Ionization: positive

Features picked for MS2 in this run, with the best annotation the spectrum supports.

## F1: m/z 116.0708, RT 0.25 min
strong (>30%): 70.0654 [C4H8N+ (loss of CH2O2)] 116.0708 [C5H10NO2+ (precursor)]
medium (5-30%): 72.0810 [C4H10N+ (loss of CO2)]
weak (<5%): 71.0687 101.0598
Result: Composition C5H10NO2+; not identified further. Likely class: Carboxylic acids and derivatives. Possibly formed in the source. Confidence 1.00.

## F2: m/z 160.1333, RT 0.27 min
strong (>30%): 160.1333 [C8H18NO2+ (precursor)] 101.0598 [C5H9O2+ (loss of C3H9N)]
medium (5-30%): 60.0812 [C3H10N+] 55.0547 [C4H7+]
weak (<5%): 83.0493 [C5H7O+ (loss of C3H11NO)] 126.0916 [C7H12NO+ (loss of CH6O)] 102.0631 113.9639 59.0496 [C3H7O+]
Result: Composition C8H18NO2+; not identified further. Confidence 1.00.

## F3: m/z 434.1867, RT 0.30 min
strong (>30%): 183.0867 [C6H15O6+] 127.0392 [C6H7O3+] 69.0338 [C4H5O+] 129.0549 [C6H9O3+] 147.0654 [C6H11O4+] 165.0759 [C6H13O5+]
medium (5-30%): 111.0442 [C6H7O2+] 85.0285 [C4H5O2+] 109.0286 [C6H5O2+] 81.0337 [C5H5O+]
Result: C15H32NO13+; most likely C15H28O13 as [M+NH4]+. No structure assigned. Confidence 0.98.

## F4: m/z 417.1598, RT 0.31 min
strong (>30%): 127.0392 [C6H7O3+] 129.0549 [C6H9O3+] 69.0338 [C4H5O+] 183.0867 [C6H15O6+] 85.0285 [C4H5O2+] 147.0654 [C6H11O4+] 97.0285 [C5H5O2+] 165.0759 [C6H13O5+] 143.0706 [C7H11O3+] 111.0442 [C6H7O2+]
Result: C15H29O13+; most likely C15H28O13 as [M+H]+. No structure assigned. Confidence 0.97.

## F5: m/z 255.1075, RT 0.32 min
strong (>30%): 129.0549 [C6H9O3+] 69.0338 [C4H5O+] 97.0285 [C5H5O2+] 85.0285 [C4H5O2+] 238.1077 111.0442 [C6H7O2+] 83.0493 [C5H7O+] 87.0442 [C4H7O2+] 101.0598 [C5H9O2+] 255.1084 [C9H19O8+ (precursor)]
Result: Formula only (level 4): ion C9H19O8+; adduct uncertain.

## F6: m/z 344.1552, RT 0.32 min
strong (>30%): 127.0392 [C6H7O3+] 109.0286 [C6H5O2+] 129.0548 [C6H9O3+]
medium (5-30%): 85.0285 [C4H5O2+] 81.0336 [C5H5O+] 69.0338 [C4H5O+] 99.0441 [C5H7O2+] 199.0606 [C9H11O5+] 147.0654 [C6H11O4+] 97.0285 [C5H5O2+]
Result: C12H26NO10+; most likely C12H22O10 as [M+NH4]+. No structure assigned. Confidence 0.97.

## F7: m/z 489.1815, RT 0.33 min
strong (>30%): 127.0393 [C6H7O3+] 85.0285 [C4H5O2+] 109.0286 [C6H5O2+]
medium (5-30%): 129.0549 [C6H9O3+] 81.0337 [C5H5O+] 69.0338 [C4H5O+] 199.0607 [C9H11O5+] 97.0285 [C5H5O2+] 99.0441 [C5H7O2+] 93.0547 [C3H9O3+]
Result: Composition C18H33O15+; not identified further. Confidence 1.00.

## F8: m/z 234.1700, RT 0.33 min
strong (>30%): 234.1701 [C11H24NO4+ (precursor)]
medium (5-30%): 216.1595 [C11H22NO3+ (loss of H2O)] 116.1072 [C6H14NO+] 98.0965 [C6H12N+] 101.0598 [C5H9O2+] 134.1179 [C6H16NO2+] 55.0547 [C4H7+]
weak (<5%): 86.0965 [C5H12N+] 217.1629 83.0493 [C5H7O+]
Result: C11H24NO4+; most likely C11H23NO4 as [M+H]+. No structure assigned. Confidence 0.98.
Candidates for C11H23NO4 [M+H]+, with the chance of each: CC(O)CN(CCCCC(=O)O)CC(C)O (in silico): 11%; something else: 89%

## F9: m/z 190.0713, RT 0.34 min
strong (>30%): 130.0502 [C5H8NO3+ from *CC(N=C(C)O)C(=O)O] 84.0445 [C4H6NO+]
medium (5-30%): 102.0551 [C4H8NO2+ (loss of C3H4O3)] 148.0607 [C5H10NO4+ (loss of C2H2O)] 72.0811 [C4H10N+] 118.0864 [C5H12NO2+ (loss of C2O3)] 131.0535
weak (<5%): 144.0658 [C6H10NO3+ (loss of CH2O2)]
Result: Putatively N-acetyl-dl-glutamic acid (C7H11NO5, [M+H]+): CC(O)=NC(CCC(=O)O)C(=O)O. Class: Organic acids and derivatives > Carboxylic acids and derivatives.

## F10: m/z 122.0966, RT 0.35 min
strong (>30%): 122.0967 [C8H12N+ (precursor)]
medium (5-30%): 107.0731 [C7H9N+•]
weak (<5%): 80.0497 [C5H6N+ (loss of C3H6)] 95.0492 96.0444 79.0181 105.0702 [C8H9+ (loss of NH3)] 105.0370 88.0234 108.0762
Result: C8H12N+; most likely C8H11N as [M+H]+. No structure assigned. Confidence 0.99.
Candidates for C8H11N [M+H]+, with the chance of each: 3,5-Xylidine, Cc1cc(C)cc(N)c1: 18%; 3,4-Dimethylaniline, Cc1ccc(N)cc1C: 4%; something else: 78%

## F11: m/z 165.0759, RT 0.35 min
strong (>30%): 59.0496 [C3H7O+] 101.0598 [C5H9O2+ (loss of CH2O2 + H2O)] 61.0289 [C2H5O2+]
medium (5-30%): 123.0443 83.0493 [C5H7O+ (loss of CH6O4)] 55.0548 [C4H7+] 84.9598 73.0651 [C4H9O+ (loss of C2H4O4)] 119.0494 89.0234 [C3H5O3+ (loss of C3H8O2)]
Result: Composition C6H13O5+; not identified further. Confidence 1.00.

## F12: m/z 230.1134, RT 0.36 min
strong (>30%): 230.1134 [C9H16N3O4+ (precursor)]
medium (5-30%): 200.1035 [C8H14N3O3+ (loss of CH2O)] 81.0337 [C5H5O+] 144.0771 [C5H10N3O2+ (loss of C4H6O2)] 152.0709 [C8H10NO2+ (loss of CH6N2O2)] 212.1030 [C9H14N3O3+ (loss of H2O)] 87.0442 [C4H7O2+] 70.0655 [C4H8N+] 140.0710 [C7H10NO2+ (loss of C2H6N2O2)] 114.0664 [C4H8N3O+]
Result: Composition C9H16N3O4+; not identified further. Confidence 0.93.

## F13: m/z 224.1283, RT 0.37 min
strong (>30%): 224.1282 [C12H18NO3+ (precursor)]
medium (5-30%): 138.0917 [C8H12NO+ (loss of C4H6O2)] 101.0598 [C5H9O2+] 208.0972 [C11H14NO3+ (loss of CH4)] 124.0760 [C7H10NO+] 87.0441 [C4H7O2+] 178.0866 [C10H12NO2+ (loss of C2H6O)] 55.0547 [C4H7+] 126.0553 [C6H8NO2+ (loss of C6H10O)] 120.0810 [C8H10N+]
Result: Composition C12H18NO3+; not identified further. Confidence 0.99.

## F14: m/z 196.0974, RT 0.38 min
strong (>30%): 81.0337 [C5H5O+] 196.0974 [C10H14NO3+ (precursor)]
medium (5-30%): 110.0602 [C6H8NO+ (loss of C4H6O2)] 87.0442 [C4H7O2+] 96.0444 [C5H6NO+] 101.0598 [C5H9O2+ (loss of C5H5NO)] 180.0294 55.0548 [C4H7+] 172.9526 179.0819
Result: Composition C10H14NO3+; not identified further. Confidence 0.99.
Candidates, with the chance of each: 1-(furan-2-ylmethyl)pyrrolidine-2-carboxylic acid, O=C(O)C1CCCN1Cc1ccco1 as [M+H]+: 25%; Difurfuryl ether, c1coc(COCc2ccco2)c1 as [M+NH4]+: 7%; something else: 68%

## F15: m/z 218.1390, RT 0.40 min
strong (>30%): 72.0811 [C4H10N+] 218.1388 [C10H20NO4+ (precursor)] 74.0603 [C3H8NO+]
medium (5-30%): 101.0599 [C5H9O2+] 118.0864 [C5H12NO2+] 55.0548 [C4H7+] 172.9526 73.0844 173.1287 182.1180 [C10H16NO2+ (loss of 2 H2O)]
Result: Composition C10H20NO4+; not identified further. Likely class: Carboxylic acids and derivatives. Confidence 1.00.

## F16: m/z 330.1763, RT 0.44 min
strong (>30%): 173.0811 [C8H13O4+] 155.0704 [C8H11O3+] 97.0285 [C5H5O2+] 113.0599 [C6H9O2+] 87.0441 [C4H7O2+]
medium (5-30%): 115.0392 [C5H7O3+] 201.0763 [C9H13O5+] 143.0342 [C6H7O4+] 57.0340 [C3H5O+] 295.1392 [C12H23O8+ (loss of H2O + NH3)]
Result: C12H28NO9+; most likely C12H24O9 as [M+NH4]+. No structure assigned. Confidence 0.94.

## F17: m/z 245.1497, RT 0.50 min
strong (>30%): 245.1496 [C11H21N2O4+ (precursor)]
medium (5-30%): 100.0758 [C5H10NO+] 118.0864 [C5H12NO2+] 166.0864 [C9H12NO2+ (loss of C2H9NO2)] 101.0598 [C5H9O2+] 212.0921 141.1026 [C7H13N2O+] 181.0974 [C9H13N2O2+ (loss of C2H8O2)] 86.0965 [C5H12N+] 87.0554 [C3H7N2O+]
Result: Composition C11H21N2O4+; not identified further. Likely class: Carboxylic acids and derivatives. Confidence 0.99.

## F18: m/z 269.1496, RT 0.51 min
strong (>30%): 269.1497 [C13H21N2O4+ (precursor)]
medium (5-30%): 169.0973 [C8H13N2O2+] 69.0451 [C3H5N2+] 101.0599 [C5H9O2+]
weak (<5%): 55.0547 [C4H7+] 170.1007 83.0493 [C5H7O+] 252.1232 [C13H18NO4+ (loss of NH3)] 152.0707 [C8H10NO2+]
Result: Best ion formula, uncertain: C13H21N2O4+. Confidence 0.69.
Candidates for C13H21N2O4 [M]+, with the chance of each: O=C(O)CCCCn1cc[n+](CCCCC(=O)O)c1 (in silico): 17%; something else: 83%

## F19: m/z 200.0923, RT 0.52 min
strong (>30%): 121.0651 [C8H9O+ (loss of CH5NO3)] 182.0817 [C9H12NO3+ (loss of H2O)] 200.0925 [C9H14NO4+ (precursor)] 128.9511 70.0655 [C4H8N+] 140.0710 [C7H10NO2+ (loss of C2H4O2)] 127.0505 164.0707 [C9H10NO2+ (loss of 2 H2O)] 131.9746 154.0865 [C8H12NO2+ (loss of CH2O2)]
Result: Composition C9H14NO4+; not identified further. Confidence 0.92.

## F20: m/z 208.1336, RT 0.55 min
strong (>30%): 208.1336 [C12H18NO2+ (precursor)] 108.0809 [C7H10N+] 101.0599 [C5H9O2+]
medium (5-30%): 55.0548 [C4H7+] 110.0602 [C6H8NO+ (loss of C6H10O)] 109.0843 83.0493 [C5H7O+]
weak (<5%): 59.0496 [C3H7O+]
Result: Composition C12H18NO2+; not identified further. Confidence 1.00.

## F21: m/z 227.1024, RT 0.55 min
strong (>30%): 116.0708 [C5H10NO2+] 84.0445 [C4H6NO+] 70.0655 [C4H8N+] 227.1019 [C10H15N2O4+ (precursor)] 209.0924 [C10H13N2O3+ (loss of H2O)]
medium (5-30%): 181.0975 [C9H13N2O2+ (loss of CH2O2)] 210.1132 210.1244 126.0551 [C6H8NO2+] 140.0459
Result: C10H15N2O4+; most likely C10H14N2O4 as [M+H]+. No structure assigned. Likely class: Carboxylic acids and derivatives. Confidence 0.93.

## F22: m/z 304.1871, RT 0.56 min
strong (>30%): 187.1445 [C9H19N2O2+] 86.0966 [C5H12N+] 157.1337 [C8H17N2O+] 215.1392 [C10H19N2O3+ (loss of C3H7NO2)]
medium (5-30%): 209.1291 [C11H17N2O2+ (loss of C2H9NO3)] 185.1288 [C9H17N2O2+] 74.0603 [C3H8NO+] 191.1030 [C7H15N2O4+] 70.0654 [C4H8N+] 143.1182 [C7H15N2O+]
Result: C13H26N3O5+; most likely C13H25N3O5 as [M+H]+. No structure assigned. Likely class: Polypeptides. Confidence 0.96.
Candidates for C13H25N3O5 [M+H]+, with the chance of each: Ile-Ala-Thr, CCC(C)C(N)C(=O)NC(C)C(=O)NC(C(=O)O)C(C)O: 23%; Leu-Ala-Thr, CC(C)CC(N)C(=O)NC(C)C(=O)NC(C(=O)O)C(C)O: 6%; something else: 71%

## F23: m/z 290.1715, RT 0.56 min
strong (>30%): 173.1288 [C8H17N2O2+] 86.0965 [C5H12N+] 143.1182 [C7H15N2O+] 191.1183 [C11H15N2O+ (loss of CH9NO4)]
medium (5-30%): 201.1241 [C9H17N2O3+ (loss of C3H7NO2)] 228.1230 [C11H18NO4+ (loss of CH6N2O)] 246.1335 [C11H20NO5+ (loss of CH4N2)] 268.8911 144.1023 [C7H14NO2+] 100.0758 [C5H10NO+]
Result: C12H24N3O5+; most likely C12H23N3O5 as [M+H]+. No structure assigned. Confidence 0.98.

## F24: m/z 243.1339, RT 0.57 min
strong (>30%): 86.0965 [C5H12N+] 84.0445 [C4H6NO+] 197.1291 [C10H17N2O2+ (loss of CH2O2)] 243.1340 [C11H19N2O4+ (precursor)] 100.0757 [C5H10NO+] 132.1022 [C6H14NO2+] 70.0655 [C4H8N+] 101.0598 [C5H9O2+]
medium (5-30%): 100.1122 [C6H14N+] 72.0811 [C4H10N+]
Result: Composition C11H19N2O4+; not identified further. Confidence 1.00.

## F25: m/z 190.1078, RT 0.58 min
strong (>30%): 100.0758 [C5H10NO+ (loss of C3H6O3)] 126.0916 [C7H12NO+ (loss of CH2O2 + H2O)] 144.1022 [C7H14NO2+ (loss of CH2O2)] 86.0965 [C5H12N+] 172.0969 [C8H14NO3+ (loss of H2O)] 143.1181
medium (5-30%): 130.0502 [C5H8NO3+ (loss of C3H8O)] 132.1022 [C6H14NO2+ (loss of C2H2O2)] 101.0598 [C5H9O2+ (loss of C3H7NO2)] 72.0447 [C3H6NO+]
Result: Composition C8H16NO4+; not identified further. Likely class: Carboxylic acids and derivatives. Confidence 1.00.

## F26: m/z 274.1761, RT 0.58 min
strong (>30%): 86.0966 [C5H12N+] 157.1337 [C8H17N2O+]
medium (5-30%): 185.1290 [C9H17N2O2+ (loss of C3H7NO2)] 100.0758 [C5H10NO+] 132.1022 [C6H14NO2+] 158.1372 101.0599 [C5H9O2+] 118.0864 [C5H12NO2+] 221.0922 145.0611 [C5H9N2O3+]
Result: C12H24N3O4+; most likely C12H23N3O4 as [M+H]+. No structure assigned. Confidence 0.96.
Candidates for C12H23N3O4 [M+H]+, with the chance of each: Ala-Leu-Ala, CC(C)CC(NC(=O)C(C)N)C(=O)NC(C)C(=O)O: 17%; Ala-Ile-Ala, CCC(C)C(NC(=O)C(C)N)C(=O)NC(C)C(=O)O: 10%; Ala-Ala-Ile, CCC(C)C(NC(=O)C(C)NC(=O)C(C)N)C(=O)O: 7%; Leu-Ala-Ala, CC(C)CC(N)C(=O)NC(C)C(=O)NC(C)C(=O)O: 4%; something else: 62%

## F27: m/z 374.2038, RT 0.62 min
strong (>30%): 132.0771 [C4H10N3O2+] 86.0966 [C5H12N+] 243.1088 [C9H15N4O4+] 87.0554 [C3H7N2O+] 226.0825 [C9H12N3O4+] 209.0560 84.0445 [C4H6NO+] 72.0811 [C4H10N+] 70.0655 [C4H8N+]
medium (5-30%): 242.1499 [C11H20N3O3+]
Result: C15H28N5O6+; most likely C15H27N5O6 as [M+H]+. No structure assigned. Likely class: Polypeptides. Confidence 0.97.
Candidates for C15H27N5O6 [M+H]+, with the chance of each: Asn-Gln-Ile, CCC(C)C(NC(=O)C(CCC(N)=O)NC(=O)C(N)CC(N)=O)C(=O)O: 9%; Asn-Gln-Leu, CC(C)CC(NC(=O)C(CCC(N)=O)NC(=O)C(N)CC(N)=O)C(=O)O: 7%; something else: 84%

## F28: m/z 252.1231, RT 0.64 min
strong (>30%): 252.1231 [C13H18NO4+ (precursor)] 152.0708 [C8H10NO2+]
medium (5-30%): 101.0598 [C5H9O2+] 122.0966 [C8H12N+] 55.0548 [C4H7+] 83.0493 [C5H7O+] 235.1440
weak (<5%): 153.0740 87.0441 [C4H7O2+] 85.0284 [C4H5O2+]
Result: Composition C13H18NO4+; not identified further. Confidence 1.00.

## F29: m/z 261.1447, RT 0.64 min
strong (>30%): 132.1022 [C6H14NO2+] 197.1290 [C10H17N2O2+ (loss of CH2O2 + H2O)] 86.0965 [C5H12N+] 243.1340 [C11H19N2O4+ (loss of H2O)] 84.0445 [C4H6NO+]
medium (5-30%): 242.1499 70.0654 [C4H8N+] 164.9299 129.0661 [C5H9N2O2+] 198.1327
Result: C11H21N2O5+; most likely C11H20N2O5 as [M+H]+. No structure assigned. Likely class: Carboxylic acids and derivatives. Confidence 0.96.
Candidates for C11H20N2O5 [M+H]+, with the chance of each: glutamylisoleucine, CCC(C)C(NC(=O)C(N)CCC(=O)O)C(=O)O: 43%; Glu-Leu, CC(C)CC(NC(=O)C(N)CCC(=O)O)C(=O)O: 3%; gamma-Glu-Ile, CCC(C)C(NC(=O)CCC(N)C(=O)O)C(=O)O: 3%; something else: 51%

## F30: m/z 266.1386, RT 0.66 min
strong (>30%): 266.1387 [C14H20NO4+ (precursor)] 166.0864 [C9H12NO2+]
medium (5-30%): 101.0598 [C5H9O2+] 55.0547 [C4H7+] 167.0897 83.0493 [C5H7O+]
weak (<5%): 96.0444 [C5H6NO+] 59.0496 [C3H7O+]
Result: Best ion formula, uncertain: C14H20NO4+. Confidence 0.83.

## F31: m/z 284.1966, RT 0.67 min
strong (>30%): 266.1864 [C14H24N3O2+ (loss of H2O)] 284.1970 [C14H26N3O3+ (precursor)] 125.0712 [C6H9N2O+] 124.0872 [C6H10N3+]
medium (5-30%): 142.0977 [C6H12N3O+] 248.1758 [C14H22N3O+ (loss of 2 H2O)] 107.0605 [C6H7N2+] 81.0449 [C4H5N2+] 183.1129 [C9H15N2O2+] 267.1898
Result: C14H26N3O3+; most likely C14H25N3O3 as [M+H]+. No structure assigned. Confidence 0.90.
Candidates for C14H25N3O3 [M+H]+, with the chance of each: CCCCCC(O)CC(=O)NC(CO)Cc1cnc[nH]1 (in silico): 6%; O=C(CCCCCCCO)NC(CO)Cc1cnc[nH]1 (in silico): 3%; CCC(O)CCCCC(=O)NC(CO)Cc1cnc[nH]1 (in silico): 3%; something else: 88%

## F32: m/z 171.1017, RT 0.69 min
strong (>30%): 111.0806 [C7H11O+ (loss of C2H4O2)]
medium (5-30%): 171.1017 [C9H15O3+ (precursor)] 153.0912 [C9H13O2+ (loss of H2O)] 148.9772 100.1121 130.9668 107.0856 [C8H11+ (loss of CH2O2 + H2O)] 125.0963 [C8H13O+ (loss of CH2O2)] 112.0839 85.0649 [C5H9O+ (loss of C4H6O2)]
Result: C9H15O3+; most likely C9H14O3 as [M+H]+. No structure assigned. Confidence 0.95.

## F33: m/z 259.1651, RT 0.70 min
strong (>30%): 259.1654 [C12H23N2O4+ (precursor)]
medium (5-30%): 101.0599 [C5H9O2+] 132.1023 [C6H14NO2+] 86.0966 [C5H12N+] 197.1292 [C10H17N2O2+ (loss of C2H6O2)] 75.0555 [C2H7N2O+] 243.1336 [C11H19N2O4+ (loss of CH4)] 101.0712 [C4H9N2O+] 84.0446 [C4H6NO+] 170.0562
Result: Composition C12H23N2O4+; not identified further. Likely class: Carboxylic acids and derivatives. Confidence 0.93.

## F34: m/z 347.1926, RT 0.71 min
strong (>30%): 188.1033 [C7H14N3O3+] 86.0966 [C5H12N+] 168.0518 74.0603 [C3H8NO+] 143.0817 [C6H11N2O2+] 171.0766 [C7H11N2O3+] 216.0980 [C8H14N3O4+] 329.1826 [C14H25N4O5+ (loss of H2O)] 132.1023 [C6H14NO2+] 87.0554 [C3H7N2O+]
Result: C14H27N4O6+; most likely C14H26N4O6 as [M+H]+. No structure assigned. Confidence 0.94.
Candidates for C14H26N4O6 [M+H]+, with the chance of each: Asn-Thr-Leu, CC(C)CC(NC(=O)C(NC(=O)C(N)CC(N)=O)C(C)O)C(=O)O: 12%; Asn-Thr-Ile, CCC(C)C(NC(=O)C(NC(=O)C(N)CC(N)=O)C(C)O)C(=O)O: 6%; something else: 82%

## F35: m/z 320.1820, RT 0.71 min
strong (>30%): 116.0708 [C5H10NO2+] 143.0819 [C6H11N2O2+] 189.0874 [C7H13N2O4+] 161.0920 [C6H13N2O3+] 86.0965 [C5H12N+]
medium (5-30%): 98.0601 [C5H8NO+] 132.1022 [C6H14NO2+] 302.1713 [C13H24N3O5+ (loss of H2O)] 60.0449 [C2H6NO+] 74.0604 [C3H8NO+]
Result: C13H26N3O6+; most likely C13H25N3O6 as [M+H]+. No structure assigned. Likely class: Carboxylic acids and derivatives. Confidence 0.96.
Candidates for C13H25N3O6 [M+H]+, with the chance of each: Ser-Thr-Ile, CCC(C)C(NC(=O)C(NC(=O)C(N)CO)C(C)O)C(=O)O: 10%; Ser-Thr-Leu, CC(C)CC(NC(=O)C(NC(=O)C(N)CO)C(C)O)C(=O)O: 10%; something else: 80%

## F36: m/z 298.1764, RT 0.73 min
strong (>30%): 280.1657 [C14H22N3O3+ (loss of H2O)] 298.1767 [C14H24N3O4+ (precursor)] 187.1081 [C8H15N2O3+]
medium (5-30%): 70.0655 [C4H8N+] 125.0713 [C6H9N2O+] 124.0872 [C6H10N3+] 142.0979 [C6H12N3O+] 281.1693 81.0450 [C4H5N2+] 262.1552 [C14H20N3O2+ (loss of 2 H2O)]
Result: C14H24N3O4+; most likely C14H23N3O4 as [M+H]+. No structure assigned. Likely class: Fatty Acyls. Confidence 0.90.
Candidates for C14H23N3O4 [M+H]+, with the chance of each: O=C(O)CCCCCCC(=O)NC(CO)Cc1cnc[nH]1 (in silico): 20%; something else: 80%

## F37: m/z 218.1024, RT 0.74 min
strong (>30%): 130.0502 [C5H8NO3+ (loss of C4H8O2)] 148.0607 [C5H10NO4+ (loss of C4H6O)]
medium (5-30%): 84.0445 [C4H6NO+] 102.0551 [C4H8NO2+] 172.9526 60.0449 [C2H6NO+] 71.0494 [C4H7O+] 173.1287 132.1022 [C6H14NO2+ (loss of C3H2O3)] 199.1164
Result: C9H16NO5+; most likely C9H15NO5 as [M+H]+. No structure assigned. Likely class: Carboxylic acids and derivatives. Confidence 0.91.
Candidates for C9H15NO5 [M+H]+, with the chance of each: 2-(butanoylamino)pentanedioic acid, CCCC(=O)NC(CCC(=O)O)C(=O)O: 40%; something else: 60%

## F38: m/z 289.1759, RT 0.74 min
strong (>30%): 289.1758 [C13H25N2O5+ (precursor)]
medium (5-30%): 101.0598 [C5H9O2+] 131.0818 [C5H11N2O2+] 159.0763 [C6H11N2O3+] 86.0965 [C5H12N+]
weak (<5%): 189.1235 [C8H17N2O3+] 100.0757 [C5H10NO+] 132.1021 [C6H14NO2+] 118.0864 [C5H12NO2+] 55.0547 [C4H7+]
Result: Composition C13H25N2O5+; not identified further. Confidence 1.00.
